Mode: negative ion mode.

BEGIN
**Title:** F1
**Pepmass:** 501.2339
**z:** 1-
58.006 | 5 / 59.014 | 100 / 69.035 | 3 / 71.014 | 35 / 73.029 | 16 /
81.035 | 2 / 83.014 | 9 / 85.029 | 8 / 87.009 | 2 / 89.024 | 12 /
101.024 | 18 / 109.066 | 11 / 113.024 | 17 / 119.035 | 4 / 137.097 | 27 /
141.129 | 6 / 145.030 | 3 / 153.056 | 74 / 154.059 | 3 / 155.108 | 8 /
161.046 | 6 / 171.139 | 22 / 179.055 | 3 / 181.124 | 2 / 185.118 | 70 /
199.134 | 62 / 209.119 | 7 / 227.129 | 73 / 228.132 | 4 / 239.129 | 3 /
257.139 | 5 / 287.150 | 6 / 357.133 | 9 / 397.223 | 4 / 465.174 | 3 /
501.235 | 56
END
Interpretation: Likely formula C24H38O11 ([M-H]-, ion C24H37O11-). CE 27.5.
Annotated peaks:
  59.014 C2H3O2-
  71.014 C3H3O2-
  73.029 C3H5O2-
  83.014 C4H3O2-
  85.029 C4H5O2-
  89.024 C3H5O3-
  101.024 C4H5O3-
  109.066 C7H9O-
  113.024 C5H5O3-
  137.097 C9H13O-
  141.129 C9H17O-
  153.056 C8H9O3-
  155.108 C9H15O2-
  161.046 C6H9O5-
  171.139 C10H19O2-
  185.118 C10H17O3-
  199.134 C11H19O3-
  209.119 C12H17O3-
  227.129 C12H19O4-
  257.139 C13H21O5-
  287.150 C14H23O6-
  501.235 C24H37O11- (precursor)

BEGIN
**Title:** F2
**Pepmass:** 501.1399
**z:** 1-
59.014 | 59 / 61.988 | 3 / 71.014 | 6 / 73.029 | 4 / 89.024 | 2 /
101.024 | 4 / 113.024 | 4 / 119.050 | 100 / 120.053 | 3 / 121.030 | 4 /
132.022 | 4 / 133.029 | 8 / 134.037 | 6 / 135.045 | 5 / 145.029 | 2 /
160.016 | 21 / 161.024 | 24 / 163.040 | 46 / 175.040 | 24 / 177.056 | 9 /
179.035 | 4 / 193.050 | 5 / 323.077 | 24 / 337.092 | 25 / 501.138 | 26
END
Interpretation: The ion is C25H25O11-. CE 27.5.
Annotated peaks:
  59.014 C2H3O2-
  71.014 C3H3O2-
  101.024 C4H5O3-
  119.050 C8H7O-
  133.029 C8H5O2-
  135.045 C8H7O2-
  161.024 C9H5O3-
  163.040 C9H7O3-
  175.040 C10H7O3-
  177.056 C10H9O3-
  179.035 C9H7O4-
  193.050 C10H9O4-
  501.138 C25H25O11- (precursor)

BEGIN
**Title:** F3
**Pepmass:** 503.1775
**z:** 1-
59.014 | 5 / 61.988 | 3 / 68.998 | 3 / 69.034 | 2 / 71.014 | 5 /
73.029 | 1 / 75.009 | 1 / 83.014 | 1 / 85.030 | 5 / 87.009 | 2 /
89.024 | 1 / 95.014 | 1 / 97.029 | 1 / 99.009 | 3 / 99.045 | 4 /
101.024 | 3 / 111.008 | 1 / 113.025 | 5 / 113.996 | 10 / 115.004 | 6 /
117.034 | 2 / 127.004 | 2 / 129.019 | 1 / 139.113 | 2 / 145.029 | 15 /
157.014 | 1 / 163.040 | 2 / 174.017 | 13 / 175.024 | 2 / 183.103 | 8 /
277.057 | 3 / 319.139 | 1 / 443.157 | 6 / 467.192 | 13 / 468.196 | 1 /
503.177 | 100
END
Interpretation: The ion is C22H31O13-. CE 27.5.
Annotated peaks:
  59.014 C2H3O2-
  68.998 C3HO2-
  69.034 C4H5O-
  71.014 C3H3O2-
  73.029 C3H5O2-
  75.009 C2H3O3-
  83.014 C4H3O2-
  85.030 C4H5O2-
  87.009 C3H3O3-
  89.024 C3H5O3-
  95.014 C5H3O2-
  97.029 C5H5O2-
  99.009 C4H3O3-
  99.045 C5H7O2-
  101.024 C4H5O3-
  111.008 C5H3O3-
  113.025 C5H5O3-
  113.996 C4H2O4-•
  115.004 C4H3O4-
  117.034 C8H5O-
  127.004 C5H3O4-
  129.019 C5H5O4-
  139.113 C9H15O-
  145.029 C9H5O2-
  157.014 C6H5O5-
  163.040 C9H7O3-
  174.017 C6H6O6-•
  183.103 C10H15O3-
  277.057 C10H13O9-
  443.157 C20H27O11-
  503.177 C22H31O13- (precursor)

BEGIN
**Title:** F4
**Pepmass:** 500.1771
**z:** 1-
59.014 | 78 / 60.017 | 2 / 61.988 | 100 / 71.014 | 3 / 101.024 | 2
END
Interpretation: Formula only (level 4): ion C22H30NO12-; adduct uncertain. CE 27.5.
Annotated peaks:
  59.014 C2H3O2-

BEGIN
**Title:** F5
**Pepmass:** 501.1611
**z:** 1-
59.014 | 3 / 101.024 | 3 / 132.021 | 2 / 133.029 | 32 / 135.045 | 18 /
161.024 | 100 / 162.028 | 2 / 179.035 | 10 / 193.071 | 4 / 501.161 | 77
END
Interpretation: The ion is C22H29O13-. CE 27.5.
Annotated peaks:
  133.029 C8H5O2-
  135.045 C8H7O2-
  161.024 C9H5O3-
  179.035 C9H7O4-
  501.161 C22H29O13- (precursor)

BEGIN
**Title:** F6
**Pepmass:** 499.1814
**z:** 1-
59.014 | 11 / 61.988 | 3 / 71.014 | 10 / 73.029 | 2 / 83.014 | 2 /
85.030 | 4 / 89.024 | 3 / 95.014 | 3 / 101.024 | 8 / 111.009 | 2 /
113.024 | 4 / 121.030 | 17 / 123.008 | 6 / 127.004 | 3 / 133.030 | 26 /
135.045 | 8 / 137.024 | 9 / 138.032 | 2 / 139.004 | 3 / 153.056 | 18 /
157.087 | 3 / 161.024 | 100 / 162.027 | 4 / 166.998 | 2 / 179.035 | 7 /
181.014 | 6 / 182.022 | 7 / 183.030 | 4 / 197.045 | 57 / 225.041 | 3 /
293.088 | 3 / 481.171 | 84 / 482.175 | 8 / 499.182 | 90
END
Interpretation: Likely formula C23H32O12 ([M-H]-, ion C23H31O12-). CE 27.5.
Annotated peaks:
  59.014 C2H3O2-
  71.014 C3H3O2-
  85.030 C4H5O2-
  101.024 C4H5O3-
  113.024 C5H5O3-
  121.030 C7H5O2-
  133.030 C8H5O2-
  135.045 C8H7O2-
  137.024 C7H5O3-
  153.056 C8H9O3-
  161.024 C9H5O3-
  179.035 C9H7O4-
  181.014 C8H5O5-
  183.030 C8H7O5-
  197.045 C9H9O5-
  481.171 C23H29O11-
  499.182 C23H31O12- (precursor)

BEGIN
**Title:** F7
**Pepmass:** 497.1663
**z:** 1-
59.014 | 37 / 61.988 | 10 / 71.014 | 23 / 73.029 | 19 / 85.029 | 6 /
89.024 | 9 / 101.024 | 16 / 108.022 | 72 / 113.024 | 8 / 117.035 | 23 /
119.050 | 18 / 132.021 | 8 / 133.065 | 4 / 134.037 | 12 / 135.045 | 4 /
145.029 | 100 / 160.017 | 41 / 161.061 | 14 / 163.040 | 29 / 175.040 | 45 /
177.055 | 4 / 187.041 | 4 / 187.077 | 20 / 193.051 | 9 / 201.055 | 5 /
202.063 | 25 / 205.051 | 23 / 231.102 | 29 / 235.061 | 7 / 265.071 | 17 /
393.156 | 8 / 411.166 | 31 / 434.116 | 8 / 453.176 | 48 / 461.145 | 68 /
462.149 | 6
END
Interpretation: The ion is C23H29O12-. CE 27.5.
Annotated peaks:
  59.014 C2H3O2-
  71.014 C3H3O2-
  73.029 C3H5O2-
  85.029 C4H5O2-
  89.024 C3H5O3-
  101.024 C4H5O3-
  108.022 C6H4O2-•
  113.024 C5H5O3-
  117.035 C8H5O-
  119.050 C8H7O-
  133.065 C9H9O-
  134.037 C8H6O2-•
  135.045 C8H7O2-
  145.029 C9H5O2-
  161.061 C10H9O2-
  163.040 C9H7O3-
  175.040 C10H7O3-
  187.077 C12H11O2-
  193.051 C10H9O4-
  202.063 C12H10O3-•
  205.051 C11H9O4-
  231.102 C14H15O3-
  235.061 C12H11O5-
  393.156 C20H25O8-
  411.166 C20H27O9-
  461.145 C23H25O10-

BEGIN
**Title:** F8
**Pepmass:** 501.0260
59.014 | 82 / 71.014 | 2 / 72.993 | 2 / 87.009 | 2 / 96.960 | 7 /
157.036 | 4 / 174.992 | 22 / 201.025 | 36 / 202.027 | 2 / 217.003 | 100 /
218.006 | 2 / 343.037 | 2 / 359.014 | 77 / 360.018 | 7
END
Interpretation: Not annotated. CE 27.5.

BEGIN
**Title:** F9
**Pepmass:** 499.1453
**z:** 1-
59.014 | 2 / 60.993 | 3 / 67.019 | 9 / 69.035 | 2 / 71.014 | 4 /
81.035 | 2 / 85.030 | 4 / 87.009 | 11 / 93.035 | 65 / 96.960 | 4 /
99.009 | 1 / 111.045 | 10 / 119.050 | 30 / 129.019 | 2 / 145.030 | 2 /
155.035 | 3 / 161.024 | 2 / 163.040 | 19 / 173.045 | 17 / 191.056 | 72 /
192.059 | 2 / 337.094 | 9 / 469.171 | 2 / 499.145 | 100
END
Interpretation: Likely formula C22H28O13 ([M-H]-, ion C22H27O13-). CE 27.5.
Annotated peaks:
  60.993 CHO3-
  67.019 C4H3O-
  71.014 C3H3O2-
  85.030 C4H5O2-
  87.009 C3H3O3-
  93.035 C6H5O-
  111.045 C6H7O2-
  119.050 C8H7O-
  155.035 C7H7O4-
  163.040 C9H7O3-
  173.045 C7H9O5-
  191.056 C7H11O6-
  337.094 C16H17O8-
  499.145 C22H27O13- (precursor)

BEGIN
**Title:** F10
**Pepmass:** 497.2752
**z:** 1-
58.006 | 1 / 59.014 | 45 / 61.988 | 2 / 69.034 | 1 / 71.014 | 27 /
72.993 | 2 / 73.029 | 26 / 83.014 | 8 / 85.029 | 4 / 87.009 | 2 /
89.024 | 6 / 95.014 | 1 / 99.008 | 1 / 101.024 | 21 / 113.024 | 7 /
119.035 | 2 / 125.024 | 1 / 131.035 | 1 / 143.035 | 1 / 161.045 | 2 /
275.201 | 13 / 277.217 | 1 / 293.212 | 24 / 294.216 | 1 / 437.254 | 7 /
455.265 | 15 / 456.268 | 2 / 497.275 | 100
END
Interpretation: The ion is C26H41O9-. CE 27.5.
Annotated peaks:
  59.014 C2H3O2-
  71.014 C3H3O2-
  73.029 C3H5O2-
  83.014 C4H3O2-
  85.029 C4H5O2-
  87.009 C3H3O3-
  89.024 C3H5O3-
  101.024 C4H5O3-
  113.024 C5H5O3-
  161.045 C6H9O5-
  455.265 C24H39O8-
  497.275 C26H41O9- (precursor)

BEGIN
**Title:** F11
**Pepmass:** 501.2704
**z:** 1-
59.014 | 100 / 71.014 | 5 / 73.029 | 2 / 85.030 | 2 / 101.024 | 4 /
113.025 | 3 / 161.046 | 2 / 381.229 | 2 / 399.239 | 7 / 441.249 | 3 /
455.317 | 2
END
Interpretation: The ion is best explained as C25H41O10-. CE 27.5.
Annotated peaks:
  59.014 C2H3O2-
  71.014 C3H3O2-
  399.239 C21H35O7-

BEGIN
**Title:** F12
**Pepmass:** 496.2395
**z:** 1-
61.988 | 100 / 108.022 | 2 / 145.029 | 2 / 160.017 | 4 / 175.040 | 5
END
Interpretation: The ion is best explained as C23H32F2N5O5-. CE 27.5.
Annotated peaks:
  175.040 C10H7O3-

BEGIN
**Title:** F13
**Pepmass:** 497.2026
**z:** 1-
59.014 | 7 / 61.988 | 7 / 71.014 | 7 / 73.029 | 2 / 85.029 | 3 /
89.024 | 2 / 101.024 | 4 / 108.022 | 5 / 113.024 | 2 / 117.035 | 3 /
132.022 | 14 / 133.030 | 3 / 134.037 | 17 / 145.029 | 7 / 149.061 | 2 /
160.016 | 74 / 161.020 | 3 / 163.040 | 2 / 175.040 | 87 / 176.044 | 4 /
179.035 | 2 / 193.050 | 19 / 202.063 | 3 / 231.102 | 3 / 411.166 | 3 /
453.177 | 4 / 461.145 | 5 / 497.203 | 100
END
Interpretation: Likely formula C24H34O11 ([M-H]-, ion C24H33O11-). CE 27.5.
Annotated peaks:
  59.014 C2H3O2-
  71.014 C3H3O2-
  101.024 C4H5O3-
  134.037 C8H6O2-•
  145.029 C9H5O2-
  175.040 C10H7O3-
  193.050 C10H9O4-
  453.177 C22H29O10-
  497.203 C24H33O11- (precursor)

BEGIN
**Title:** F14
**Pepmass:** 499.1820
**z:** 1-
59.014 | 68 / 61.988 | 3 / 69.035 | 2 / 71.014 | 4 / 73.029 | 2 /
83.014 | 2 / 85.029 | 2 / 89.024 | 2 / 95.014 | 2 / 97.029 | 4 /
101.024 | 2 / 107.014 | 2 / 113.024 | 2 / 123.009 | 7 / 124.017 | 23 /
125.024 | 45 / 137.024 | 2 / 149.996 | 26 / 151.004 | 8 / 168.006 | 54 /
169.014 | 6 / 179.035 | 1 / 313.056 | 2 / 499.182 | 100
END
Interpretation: Likely formula C23H32O12 ([M-H]-, ion C23H31O12-). CE 27.5.
Annotated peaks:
  59.014 C2H3O2-
  71.014 C3H3O2-
  97.029 C5H5O2-
  124.017 C6H4O3-•
  125.024 C6H5O3-
  168.006 C7H4O5-•
  169.014 C7H5O5-
  499.182 C23H31O12- (precursor)

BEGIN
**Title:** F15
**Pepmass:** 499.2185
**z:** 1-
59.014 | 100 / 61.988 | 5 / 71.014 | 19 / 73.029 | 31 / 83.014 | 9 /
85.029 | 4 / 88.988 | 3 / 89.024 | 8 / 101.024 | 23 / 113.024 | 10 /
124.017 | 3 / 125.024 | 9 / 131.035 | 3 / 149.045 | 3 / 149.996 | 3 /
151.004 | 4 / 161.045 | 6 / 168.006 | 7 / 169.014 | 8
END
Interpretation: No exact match. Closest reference: a known compound, CC(C=CC1(O)C2(C)COC1(C)CC(OC1OC(CO)C(O)C(O)C1O)C2)=CC(=O)O ([M-H]- 443.1923), shifted by +56.0262 (+C3H4O). Formula C24H36O11, [M-H]-. Treat the relationship as a lead only. CE 27.5.
Annotated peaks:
  59.014 C2H3O2-
  71.014 C3H3O2-
  73.029 C3H5O2-
  83.014 C4H3O2-
  85.029 C4H5O2-
  89.024 C3H5O3-
  101.024 C4H5O3-
  113.024 C5H5O3-
  125.024 C6H5O3-
  161.045 C6H9O5-

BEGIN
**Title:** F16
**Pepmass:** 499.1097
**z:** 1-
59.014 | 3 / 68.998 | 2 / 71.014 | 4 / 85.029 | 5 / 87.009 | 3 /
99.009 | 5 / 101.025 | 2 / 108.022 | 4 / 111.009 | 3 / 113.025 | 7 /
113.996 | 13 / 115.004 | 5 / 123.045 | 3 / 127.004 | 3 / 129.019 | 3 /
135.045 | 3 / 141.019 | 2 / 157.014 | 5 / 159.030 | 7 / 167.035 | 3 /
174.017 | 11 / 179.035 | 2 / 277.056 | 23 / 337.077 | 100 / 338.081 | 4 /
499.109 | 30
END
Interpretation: Likely formula C21H24O14 ([M-H]-, ion C21H23O14-). CE 27.5.
Annotated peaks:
  85.029 C4H5O2-
  99.009 C4H3O3-
  113.025 C5H5O3-
  113.996 C4H2O4-•
  115.004 C4H3O4-
  157.014 C6H5O5-
  159.030 C6H7O5-
  174.017 C6H6O6-•
  277.056 C10H13O9-
  337.077 C12H17O11-
  499.109 C21H23O14- (precursor)

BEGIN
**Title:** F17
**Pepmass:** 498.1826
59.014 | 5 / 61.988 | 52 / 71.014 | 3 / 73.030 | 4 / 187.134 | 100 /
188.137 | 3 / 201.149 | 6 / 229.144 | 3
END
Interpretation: Unknown. CE 27.5.

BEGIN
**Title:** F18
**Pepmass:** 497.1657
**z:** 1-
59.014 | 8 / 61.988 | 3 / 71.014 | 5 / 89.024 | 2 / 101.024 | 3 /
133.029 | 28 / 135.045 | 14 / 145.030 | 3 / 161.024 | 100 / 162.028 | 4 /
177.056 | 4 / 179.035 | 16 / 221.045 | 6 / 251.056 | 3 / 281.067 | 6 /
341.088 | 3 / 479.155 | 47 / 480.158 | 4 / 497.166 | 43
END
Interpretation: Likely formula C23H30O12 ([M-H]-, ion C23H29O12-). CE 27.5.
Annotated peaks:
  59.014 C2H3O2-
  71.014 C3H3O2-
  133.029 C8H5O2-
  135.045 C8H7O2-
  161.024 C9H5O3-
  179.035 C9H7O4-
  221.045 C11H9O5-
  281.067 C13H13O7-
  497.166 C23H29O12- (precursor)

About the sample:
Species named by the depositors: Forsythia viridissima
Acquired on: Q Exactive
Dataset: Reference metabolome of Forsythia viridissima, several tissues, redundant spectra removed
